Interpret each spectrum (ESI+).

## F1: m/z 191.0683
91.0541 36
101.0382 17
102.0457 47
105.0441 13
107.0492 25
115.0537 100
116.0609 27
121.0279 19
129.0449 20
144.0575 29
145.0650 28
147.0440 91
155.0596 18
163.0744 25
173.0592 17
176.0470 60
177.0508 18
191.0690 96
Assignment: Ion formula C11H11O3+; adduct and structure open. Elutes at 2.4 min.
Peaks: 191.0690 C11H11O3+ (precursor); 176.0470 C10H8O3+•; 173.0592 C11H9O2+ (loss of H2O); 163.0744 C10H11O2+ (loss of CO); 147.0440 C9H7O2+ (loss of C2H4O); 145.0650 C10H9O+ (loss of CH2O2); 144.0575 C10H8O+•; 121.0279 C7H5O2+ (loss of C4H6O); 115.0537 C9H7+ (loss of C2H4O3); 107.0492 C7H7O+ (loss of C4H4O2); 102.0457 C8H6+•; 101.0382 C8H5+ (loss of C3H6O3); 91.0541 C7H7+

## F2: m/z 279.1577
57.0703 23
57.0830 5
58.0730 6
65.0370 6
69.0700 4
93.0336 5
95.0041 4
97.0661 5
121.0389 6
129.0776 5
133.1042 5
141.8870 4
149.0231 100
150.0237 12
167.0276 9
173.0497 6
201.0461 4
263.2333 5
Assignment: Ion C16H23O4+, likely [M+H]+ of C16H22O4; structure open. Elutes at 6.5 min.
Peaks: 149.0231 C8H5O3+; 93.0336 C6H5O+; 69.0700 C5H9+; 57.0703 C4H9+
Chance of each structure for C16H22O4 [M+H]+: Dibutyl phthalate, CCCCOC(=O)c1ccccc1C(=O)OCCCC: 0.22; Diisobutyl phthalate, CC(C)COC(=O)c1ccccc1C(=O)OCC(C)C: 0.07; Butyl isobutyl phthalate, CCCCOC(=O)c1ccccc1C(=O)OCC(C)C: 0.04; something else: 0.67

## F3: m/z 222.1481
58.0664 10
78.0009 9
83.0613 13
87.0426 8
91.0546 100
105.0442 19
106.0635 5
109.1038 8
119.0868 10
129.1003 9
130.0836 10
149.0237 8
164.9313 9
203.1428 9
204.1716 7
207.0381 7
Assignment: Ion formula C13H20NO2+; adduct and structure open. Elutes at 7.5 min.
Peaks: 91.0546 C7H7+

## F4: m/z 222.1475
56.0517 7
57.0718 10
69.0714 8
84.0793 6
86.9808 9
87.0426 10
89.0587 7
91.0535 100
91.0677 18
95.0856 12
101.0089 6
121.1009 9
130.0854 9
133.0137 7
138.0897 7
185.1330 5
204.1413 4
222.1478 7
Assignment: Ion formula C13H20NO2+; adduct and structure open. Elutes at 13.8 min.
Peaks: 222.1478 C13H20NO2+ (precursor); 130.0854 C6H12NO2+ (loss of C7H8); 121.1009 C9H13+; 95.0856 C7H11+; 91.0535 C7H7+

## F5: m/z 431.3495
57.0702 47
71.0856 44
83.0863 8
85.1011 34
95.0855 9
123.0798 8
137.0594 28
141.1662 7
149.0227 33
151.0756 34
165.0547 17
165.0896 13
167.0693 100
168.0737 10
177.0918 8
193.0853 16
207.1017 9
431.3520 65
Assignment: Tentative composition C28H47O3+. Elutes at 15.4 min.
Peaks: 431.3520 C28H47O3+ (precursor); 207.1017 C12H15O3+; 193.0853 C11H13O3+; 167.0693 C9H11O3+; 165.0547 C9H9O3+; 151.0756 C9H11O2+; 149.0227 C8H5O3+; 137.0594 C8H9O2+; 123.0798 C8H11O+; 95.0855 C7H11+; 85.1011 C6H13+; 83.0863 C6H11+; 71.0856 C5H11+; 57.0702 C4H9+

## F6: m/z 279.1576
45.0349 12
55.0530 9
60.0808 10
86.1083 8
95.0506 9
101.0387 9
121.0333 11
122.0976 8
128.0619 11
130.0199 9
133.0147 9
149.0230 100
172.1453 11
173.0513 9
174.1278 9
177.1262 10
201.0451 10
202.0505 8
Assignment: Ion C16H23O4+, likely [M+H]+ of C16H22O4; structure open. Class: Benzene and substituted derivatives. Elutes at 17.1 min.
Peaks: 177.1262 C12H17O+; 149.0230 C8H5O3+; 128.0619 C10H8+•; 101.0387 C8H5+
Chance of each structure for C16H22O4 [M+H]+: Dibutyl phthalate, CCCCOC(=O)c1ccccc1C(=O)OCCCC: 0.39; Diisobutyl phthalate, CC(C)COC(=O)c1ccccc1C(=O)OCC(C)C: 0.04; something else: 0.57

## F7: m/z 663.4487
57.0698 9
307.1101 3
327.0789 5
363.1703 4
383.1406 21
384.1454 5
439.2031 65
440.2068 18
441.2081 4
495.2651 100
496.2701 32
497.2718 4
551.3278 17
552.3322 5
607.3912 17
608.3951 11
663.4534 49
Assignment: Putatively Tris(2,4-di-tert-butylphenyl)phosphate (C42H63O4P, [M+H]+): CC(C)(C)c1ccc(OP(=O)(Oc2ccc(C(C)(C)C)cc2C(C)(C)C)Oc2ccc(C(C)(C)C)cc2C(C)(C)C)c(C(C)(C)C)c1. Elutes at 17.7 min.
Peaks: 663.4534 C42H64O4P+ (precursor); 608.3951 C38H57O4P+•; 607.3912 C38H56O4P+ (loss of C4H8); 551.3278 C34H48O4P+; 495.2651 C30H40O4P+; 439.2031 C26H32O4P+; 383.1406 C22H24O4P+

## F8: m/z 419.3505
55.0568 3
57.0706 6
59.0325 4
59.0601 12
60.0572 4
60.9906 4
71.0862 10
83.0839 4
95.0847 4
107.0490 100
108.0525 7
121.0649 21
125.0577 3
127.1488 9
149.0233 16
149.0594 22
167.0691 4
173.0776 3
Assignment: Ion C27H47O3+, likely [M+H]+ of C27H46O3; structure open. Elutes at 19.2 min.
Peaks: 167.0691 C9H11O3+; 149.0594 C9H9O2+; 127.1488 C9H19+; 121.0649 C8H9O+; 107.0490 C7H7O+; 71.0862 C5H11+; 57.0706 C4H9+
Chance of each structure for C27H46O3 [M+H]+: octadecyl 3-(4-hydroxyphenyl)propanoate, CCCCCCCCCCCCCCCCCCOC(=O)CCc1ccc(O)cc1: 0.34; 3-(4-octadecoxyphenyl)propanoic acid, CCCCCCCCCCCCCCCCCCOc1ccc(CCC(=O)O)cc1: 0.04; something else: 0.62

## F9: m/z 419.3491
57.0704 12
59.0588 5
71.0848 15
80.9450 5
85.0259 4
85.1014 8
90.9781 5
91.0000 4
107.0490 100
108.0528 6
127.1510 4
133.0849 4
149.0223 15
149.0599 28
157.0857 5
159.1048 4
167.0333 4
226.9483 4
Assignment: Ion C27H47O3+, likely [M+H]+ of C27H46O3; structure open. Elutes at 19.9 min.
Peaks: 157.0857 C8H13O3+; 149.0599 C9H9O2+; 107.0490 C7H7O+; 85.1014 C6H13+; 71.0848 C5H11+; 57.0704 C4H9+
Chance of each structure for C27H46O3 [M+H]+: octadecyl 3-(4-hydroxyphenyl)propanoate, CCCCCCCCCCCCCCCCCCOC(=O)CCc1ccc(O)cc1: 0.34; 3-(4-octadecoxyphenyl)propanoic acid, CCCCCCCCCCCCCCCCCCOc1ccc(CCC(=O)O)cc1: 0.04; something else: 0.62

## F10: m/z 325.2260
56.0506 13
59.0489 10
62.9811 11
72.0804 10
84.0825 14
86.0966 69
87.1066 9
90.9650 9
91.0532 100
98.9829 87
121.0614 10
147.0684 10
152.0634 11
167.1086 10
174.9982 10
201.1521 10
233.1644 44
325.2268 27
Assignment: Ion formula C21H29N2O+; adduct and structure open. Elutes at 22.9 min.
Peaks: 325.2268 C21H29N2O+ (precursor); 233.1644 C14H21N2O+ (loss of C7H8); 91.0532 C7H7+; 86.0966 C5H12N+; 72.0804 C4H10N+; 59.0489 C3H7O+

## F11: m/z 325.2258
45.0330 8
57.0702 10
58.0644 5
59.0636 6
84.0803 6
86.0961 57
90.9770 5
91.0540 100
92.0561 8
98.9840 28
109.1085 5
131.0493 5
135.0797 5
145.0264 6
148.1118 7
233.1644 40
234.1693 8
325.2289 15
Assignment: Level 3: C21H29N2O | [M]+ | Denatonium or isomer | CC[N+](CC)(CC(=O)Nc1c(C)cccc1C)Cc1ccccc1. Elutes at 23.5 min.
Peaks: 325.2289 C21H29N2O+ (precursor); 233.1644 C14H21N2O+ (loss of C7H8); 91.0540 C7H7+; 86.0961 C5H12N+; 84.0803 C5H10N+; 58.0644 C3H8N+

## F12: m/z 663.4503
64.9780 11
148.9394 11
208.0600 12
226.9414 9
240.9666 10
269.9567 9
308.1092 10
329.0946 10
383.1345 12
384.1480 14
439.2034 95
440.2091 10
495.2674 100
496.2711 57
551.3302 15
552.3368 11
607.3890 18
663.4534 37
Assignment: [M+H]+ of C42H63O4P. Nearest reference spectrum Tris(2,4-di-tert-butylphenyl)phosphate, CC(C)(C)c1ccc(OP(=O)(Oc2ccc(C(C)(C)C)cc2C(C)(C)C)Oc2ccc(C(C)(C)C)cc2C(C)(C)C)c(C(C)(C)C)c1; the fit is partial, so an isomer is as likely. Elutes at 23.8 min.
Peaks: 663.4534 C42H64O4P+ (precursor); 607.3890 C38H56O4P+ (loss of C4H8); 552.3368 C34H49O4P+•; 551.3302 C34H48O4P+; 496.2711 C30H41O4P+•; 495.2674 C30H40O4P+; 439.2034 C26H32O4P+; 384.1480 C22H25O4P+•

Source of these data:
Organism: Nepenthes x ventrata
Instrument: Bruker Daltonics maXis series
Study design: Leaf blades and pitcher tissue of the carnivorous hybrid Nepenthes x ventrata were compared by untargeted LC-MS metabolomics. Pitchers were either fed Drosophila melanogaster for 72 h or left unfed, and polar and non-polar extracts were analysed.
Treatment: untreated (no prey)
Method: diluted 1:10 injection, positive mode
Extract: non-polar (MTBE)
Material: pitcher tissue
Time: 0 h
Title: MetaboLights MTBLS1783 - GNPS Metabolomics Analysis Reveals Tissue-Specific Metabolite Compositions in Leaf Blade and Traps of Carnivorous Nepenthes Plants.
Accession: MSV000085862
